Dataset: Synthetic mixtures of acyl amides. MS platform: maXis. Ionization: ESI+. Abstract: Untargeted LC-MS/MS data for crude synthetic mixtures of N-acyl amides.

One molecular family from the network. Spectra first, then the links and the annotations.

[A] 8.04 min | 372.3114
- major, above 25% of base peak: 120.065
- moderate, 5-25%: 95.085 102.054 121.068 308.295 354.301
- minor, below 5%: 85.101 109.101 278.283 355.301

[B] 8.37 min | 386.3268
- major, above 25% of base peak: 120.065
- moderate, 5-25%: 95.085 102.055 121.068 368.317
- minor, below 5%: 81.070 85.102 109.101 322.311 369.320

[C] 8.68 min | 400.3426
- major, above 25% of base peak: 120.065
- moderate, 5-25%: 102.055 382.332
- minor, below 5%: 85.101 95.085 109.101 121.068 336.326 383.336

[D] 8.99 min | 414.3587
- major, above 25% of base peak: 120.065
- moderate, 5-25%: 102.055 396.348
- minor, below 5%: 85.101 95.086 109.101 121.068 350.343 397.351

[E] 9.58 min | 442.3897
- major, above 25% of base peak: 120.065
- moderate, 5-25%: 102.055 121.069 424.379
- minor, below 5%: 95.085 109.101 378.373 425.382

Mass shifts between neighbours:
C = A +C2H4 (28.031)
C = B +CH2 (14.016)
D = C +CH2 (14.016)
E = C +C3H6 (42.047)

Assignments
C: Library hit: CCCCCCCCCCCCCCCCCCC(=O)NC(C(=O)O)C(C)O; C23H45NO4; [M+H]+. The spectrum does not place double bonds or branches.
A: Thr-C17:0, C21H41NO4, [M+H]+, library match (level 2). SMILES CCCCCCCCCCCCCCCCC(=O)NC(C(=O)O)C(C)O Chain, branch and double-bond positions are not determined.
B: Ion formula C22H44NO4+; adduct and structure open. Class: Carboxylic acids and derivatives.
D: Ion formula C24H48NO4+; adduct and structure open. Class: Carboxylic acids and derivatives.
E: Ion formula C26H52NO4+; adduct and structure open. Class: Carboxylic acids and derivatives.
